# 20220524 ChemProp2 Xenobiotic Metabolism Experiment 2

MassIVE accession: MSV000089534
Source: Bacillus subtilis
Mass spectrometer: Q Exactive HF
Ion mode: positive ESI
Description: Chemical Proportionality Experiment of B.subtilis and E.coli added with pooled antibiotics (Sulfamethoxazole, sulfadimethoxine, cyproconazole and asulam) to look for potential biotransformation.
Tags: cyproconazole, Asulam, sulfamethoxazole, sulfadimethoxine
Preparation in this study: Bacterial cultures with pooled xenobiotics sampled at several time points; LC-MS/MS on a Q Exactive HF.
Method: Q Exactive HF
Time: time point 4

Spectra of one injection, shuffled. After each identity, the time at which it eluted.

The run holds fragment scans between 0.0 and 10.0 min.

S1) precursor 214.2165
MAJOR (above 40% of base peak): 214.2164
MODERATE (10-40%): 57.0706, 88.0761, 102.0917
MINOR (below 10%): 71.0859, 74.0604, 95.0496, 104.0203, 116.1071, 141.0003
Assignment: C13H28NO+; most likely C13H27NO as [M+H]+. No structure assigned. Confidence 0.98. Retention time: 5.7 min.
Assigned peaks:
  57.0706 C4H9+
  71.0859 C5H11+
  74.0604 C3H8NO+
  88.0761 C4H10NO+
  102.0917 C5H12NO+
  116.1071 C6H14NO+ (C7H14 lost)
  214.2164 C13H28NO+ (precursor)
Chance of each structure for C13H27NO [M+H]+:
  Tridecanamide, CCCCCCCCCCCCC(N)=O, p=0.50
  something else, p=0.50

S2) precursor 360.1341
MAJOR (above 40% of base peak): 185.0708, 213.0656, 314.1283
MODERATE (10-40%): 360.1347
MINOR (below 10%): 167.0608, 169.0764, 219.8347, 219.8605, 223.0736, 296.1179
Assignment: The ion is C21H18N3O3+. Confidence 1.00. Retention time: 5.3 min.
Assigned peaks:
  167.0608 C11H7N2+
  185.0708 C11H9N2O+
  213.0656 C12H9N2O2+
  296.1179 C20H14N3+ (CH2O2 + H2O lost)
  314.1283 C20H16N3O+ (CH2O2 lost)
  360.1347 C21H18N3O3+ (precursor)

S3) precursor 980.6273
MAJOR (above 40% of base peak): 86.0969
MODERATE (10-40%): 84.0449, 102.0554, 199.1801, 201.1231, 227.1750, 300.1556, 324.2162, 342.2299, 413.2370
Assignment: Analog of Surfactin A (CC(C)CCCCCCCC1CC(=O)NC(CCC(=O)O)C(=O)NC(CC(C)C)C(=O)NC(CC(C)C)C(=O)NC(C(C)C)C(=O)NC(CC(=O)O)C(=O)NC(CC(C)C)C(=O)NC(CC(C)C)C(=O)O1); mass difference -28.0313, -C2H4. Formula C49H85N7O13, [M+H]+. The scaffold is a hypothesis. Retention time: 6.0 min.
Assigned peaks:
  84.0449 C4H6NO+
  86.0969 C5H12N+
  102.0554 C4H8NO2+
  199.1801 C11H23N2O+
  201.1231 C9H17N2O3+
  227.1750 C12H23N2O2+
  300.1556 C13H22N3O5+
  324.2162 C16H28N4O3+•
  342.2299 C19H28N5O+

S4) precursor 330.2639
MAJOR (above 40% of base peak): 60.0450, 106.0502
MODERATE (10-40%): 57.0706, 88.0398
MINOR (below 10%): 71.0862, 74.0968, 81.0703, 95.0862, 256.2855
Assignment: C18H36NO4+; most likely C18H35NO4 as [M+H]+. No structure assigned. Confidence 0.98. Retention time: 5.7 min.
Assigned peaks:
  57.0706 C4H9+
  60.0450 C2H6NO+
  71.0862 C5H11+
  74.0968 C4H12N+
  81.0703 C6H9+
  88.0398 C3H6NO2+
  95.0862 C7H11+
  106.0502 C3H8NO3+

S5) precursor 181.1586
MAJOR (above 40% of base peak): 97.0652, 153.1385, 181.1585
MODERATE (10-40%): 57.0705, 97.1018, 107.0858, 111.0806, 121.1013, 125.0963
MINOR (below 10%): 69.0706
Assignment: The ion is C12H21O+. Class: Organooxygen compounds. Confidence 1.00. Retention time: 5.2 min.
Assigned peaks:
  57.0705 C4H9+
  69.0706 C5H9+
  97.0652 C6H9O+ (C6H12 lost)
  97.1018 C7H13+ (C5H8O lost)
  107.0858 C8H11+ (C4H10O lost)
  111.0806 C7H11O+ (C5H10 lost)
  121.1013 C9H13+ (C3H8O lost)
  125.0963 C8H13O+ (C4H8 lost)
  181.1585 C12H21O+ (precursor)

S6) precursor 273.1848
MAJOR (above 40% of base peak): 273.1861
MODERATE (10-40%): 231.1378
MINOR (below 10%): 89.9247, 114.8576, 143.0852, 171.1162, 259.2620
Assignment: The ion is C18H25O2+. Confidence 0.93. Retention time: 5.7 min.
Assigned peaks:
  143.0852 C11H11+
  171.1162 C13H15+
  231.1378 C15H19O2+ (C3H6 lost)
  273.1861 C18H25O2+ (precursor)

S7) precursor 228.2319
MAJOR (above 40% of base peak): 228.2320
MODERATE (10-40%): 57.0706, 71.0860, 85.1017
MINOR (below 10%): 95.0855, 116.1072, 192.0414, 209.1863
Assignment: C14H30NO+; most likely C14H29NO as [M+H]+. No structure assigned. Confidence 0.91. Retention time: 5.4 min.
Assigned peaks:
  57.0706 C4H9+
  71.0860 C5H11+
  85.1017 C6H13+
  95.0855 C7H11+
  116.1072 C6H14NO+
  228.2320 C14H30NO+ (precursor)

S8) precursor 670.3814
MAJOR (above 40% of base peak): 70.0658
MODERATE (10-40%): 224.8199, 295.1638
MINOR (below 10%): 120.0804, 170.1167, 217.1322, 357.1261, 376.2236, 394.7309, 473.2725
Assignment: C35H52N5O8+; most likely C35H51N5O8 as [M+H]+. No structure assigned. Class: Polypeptides. Confidence 0.97. Retention time: 5.0 min.
Assigned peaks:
  70.0658 C4H8N+
  120.0804 C8H10N+
  376.2236 C20H30N3O4+

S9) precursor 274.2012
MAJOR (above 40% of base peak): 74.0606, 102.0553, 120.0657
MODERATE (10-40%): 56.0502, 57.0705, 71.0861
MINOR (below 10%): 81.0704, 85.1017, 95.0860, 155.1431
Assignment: C14H28NO4+; most likely C14H27NO4 as [M+H]+. No structure assigned. Confidence 1.00. Retention time: 4.6 min.
Assigned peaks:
  56.0502 C3H6N+
  57.0705 C4H9+
  71.0861 C5H11+
  74.0606 C3H8NO+
  81.0704 C6H9+
  85.1017 C6H13+
  95.0860 C7H11+
  102.0553 C4H8NO2+
  120.0657 C4H10NO3+
  155.1431 C10H19O+
Chance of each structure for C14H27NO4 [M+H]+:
  Thr-C10:0, CCCCCCCCCC(=O)NC(C(=O)O)C(C)O (in silico), p=0.11
  something else, p=0.89

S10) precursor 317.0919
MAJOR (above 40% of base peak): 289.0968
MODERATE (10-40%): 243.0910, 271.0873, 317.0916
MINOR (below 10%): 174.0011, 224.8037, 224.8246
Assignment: C19H13N2O3+; most likely C19H12N2O3 as [M+H]+. No structure assigned. Confidence 0.99. Retention time: 5.2 min.
Assigned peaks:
  243.0910 C17H11N2+ (C2H2O3 lost)
  271.0873 C18H11N2O+ (CH2O2 lost)
  289.0968 C18H13N2O2+ (CO lost)
  317.0916 C19H13N2O3+ (precursor)
Chance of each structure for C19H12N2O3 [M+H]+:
  1-benzoyl-9H-pyrido[3,4-b]indole-3-carboxylic acid, O=C(O)c1cc2c([nH]c3ccccc32)c(C(=O)c2ccccc2)n1, p=0.44
  O=Cc1c2[nH]c3ccc(O)cc3c2cc2[nH]c3ccc(O)cc3c12, p=0.07
  O=Cc1c2[nH]c3ccc(O)cc3c2cc2[nH]c3c(O)cccc3c12, p=0.07
  O=Cc1c2[nH]c3c(O)cccc3c2cc2[nH]c3ccc(O)cc3c12, p=0.05
  something else, p=0.37

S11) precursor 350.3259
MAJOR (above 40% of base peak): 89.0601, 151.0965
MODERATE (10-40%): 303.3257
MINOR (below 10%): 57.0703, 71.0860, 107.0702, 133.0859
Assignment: C19H44NO4+; most likely C19H40O4 as [M+NH4]+. No structure assigned. Confidence 0.93. Retention time: 6.1 min.
Assigned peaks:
  57.0703 C4H9+
  71.0860 C5H11+
  107.0702 C4H11O3+
  151.0965 C6H15O4+
Chance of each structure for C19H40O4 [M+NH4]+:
  2-[2-(2-tridecoxyethoxy)ethoxy]ethanol, CCCCCCCCCCCCCOCCOCCOCCO, p=0.50
  2-[2-(2-tridecan-2-yloxyethoxy)ethoxy]ethanol, CCCCCCCCCCCC(C)OCCOCCOCCO, p=0.09
  something else, p=0.41

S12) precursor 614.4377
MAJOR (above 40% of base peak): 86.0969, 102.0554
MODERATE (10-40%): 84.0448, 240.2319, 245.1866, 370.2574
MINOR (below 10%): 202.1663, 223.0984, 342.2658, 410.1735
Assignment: C32H60N3O8+; most likely C32H59N3O8 as [M+H]+. No structure assigned. Confidence 0.98. Retention time: 5.8 min.
Assigned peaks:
  84.0448 C4H6NO+
  86.0969 C5H12N+
  102.0554 C4H8NO2+
  240.2319 C15H30NO+
  245.1866 C12H25N2O3+

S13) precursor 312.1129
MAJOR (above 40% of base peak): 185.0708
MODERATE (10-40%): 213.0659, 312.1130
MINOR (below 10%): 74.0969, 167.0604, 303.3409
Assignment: C20H14N3O+; most likely C20H13N3O as [M+H]+. No structure assigned. Confidence 0.99. Retention time: 5.3 min.
Assigned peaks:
  167.0604 C11H7N2+
  185.0708 C11H9N2O+
  312.1130 C20H14N3O+ (precursor)
Chance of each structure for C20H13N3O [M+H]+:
  (1H-Indol-3-yl)(9H-pyrido[3,4-b]indol-1-yl)methanone, O=C(c1c[nH]c2ccccc12)c1nccc2c1[nH]c1ccccc12, p=0.16
  Marinoquinoline F, O=C(c1c[nH]c2ccccc12)c1nc2ccccc2c2cc[nH]c12, p=0.10
  something else, p=0.74

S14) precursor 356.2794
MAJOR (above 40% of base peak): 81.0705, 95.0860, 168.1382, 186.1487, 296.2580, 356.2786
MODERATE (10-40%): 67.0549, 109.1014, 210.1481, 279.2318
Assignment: The ion is C20H38NO4+. Confidence 0.98. Retention time: 5.4 min.
Assigned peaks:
  67.0549 C5H7+
  81.0705 C6H9+
  95.0860 C7H11+
  109.1014 C8H13+
  168.1382 C10H18NO+
  186.1487 C10H20NO2+
  279.2318 C18H31O2+ (C2H7NO2 lost)
  296.2580 C18H34NO2+ (C2H4O2 lost)
  356.2786 C20H38NO4+ (precursor)

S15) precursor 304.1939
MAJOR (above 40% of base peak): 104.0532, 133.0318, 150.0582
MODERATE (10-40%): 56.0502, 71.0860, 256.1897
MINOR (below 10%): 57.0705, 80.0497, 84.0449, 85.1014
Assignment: C15H29NO3S, [M+H]+, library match (level 2). SMILES C(CCCCC)CCCC(=O)NC(CCSC)C(=O)O. Retention time: 5.4 min.
Assigned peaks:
  56.0502 C3H6N+
  57.0705 C4H9+
  71.0860 C5H11+
  85.1014 C6H13+
  104.0532 C4H10NS+
  133.0318 C5H9O2S+
  150.0582 C5H12NO2S+

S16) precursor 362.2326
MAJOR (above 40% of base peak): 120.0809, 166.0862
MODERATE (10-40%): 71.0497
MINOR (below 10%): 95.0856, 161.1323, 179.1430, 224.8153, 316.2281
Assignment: C21H32NO4+; most likely C21H31NO4 as [M+H]+. No structure assigned. Class: Carboxylic acids and derivatives. Confidence 0.97. Retention time: 5.0 min.
Assigned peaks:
  71.0497 C4H7O+
  95.0856 C7H11+
  120.0809 C8H10N+
  161.1323 C12H17+
  166.0862 C9H12NO2+
  316.2281 C20H30NO2+ (CH2O2 lost)

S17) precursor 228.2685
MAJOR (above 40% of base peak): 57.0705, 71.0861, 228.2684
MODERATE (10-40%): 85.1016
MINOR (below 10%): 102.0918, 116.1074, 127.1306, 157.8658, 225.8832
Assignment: The ion is C15H34N+. Class: Organonitrogen compounds. Confidence 1.00. Retention time: 5.6 min.
Assigned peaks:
  57.0705 C4H9+
  71.0861 C5H11+
  85.1016 C6H13+
  228.2684 C15H34N+ (precursor)

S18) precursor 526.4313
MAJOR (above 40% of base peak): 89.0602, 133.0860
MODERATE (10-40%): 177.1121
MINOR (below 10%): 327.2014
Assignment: C27H60NO8+; most likely C27H56O8 as [M+NH4]+. No structure assigned. Confidence 0.98. Retention time: 6.0 min.
Assigned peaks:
  327.2014 C14H31O8+
Chance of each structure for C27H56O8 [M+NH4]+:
  CCCCCCCCCCCCCOCCOCCOCCOCCOCCOCCOCCO, p=0.19
  CCCCCCCCCCCC(C)OCCOCCOCCOCCOCCOCCOCCO (in silico), p=0.10
  something else, p=0.71

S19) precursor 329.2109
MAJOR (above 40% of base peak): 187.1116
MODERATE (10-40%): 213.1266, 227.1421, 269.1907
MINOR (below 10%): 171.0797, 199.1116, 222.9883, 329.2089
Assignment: C21H29O3+; most likely C21H28O3 as [M+H]+. No structure assigned. Confidence 0.98. Retention time: 5.9 min.
Assigned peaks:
  171.0797 C12H11O+
  187.1116 C13H15O+
  199.1116 C14H15O+
  213.1266 C15H17O+
  269.1907 C19H25O+ (C2H4O2 lost)
  329.2089 C21H29O3+ (precursor)
Chance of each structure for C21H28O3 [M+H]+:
  methyl 7-oxodehydroabietate, COC(=O)C1(C)CCCC2(C)c3ccc(C(C)C)cc3C(=O)CC12, p=0.49
  COC(=O)C1(C)CCCC2(C)c3cc(O)c(C(C)C)cc3C=CC12, p=0.14
  C=C(C)c1cc(O)cc2c1CCC1C(C)(C(=O)OC)CCCC21C, p=0.06
  something else, p=0.31
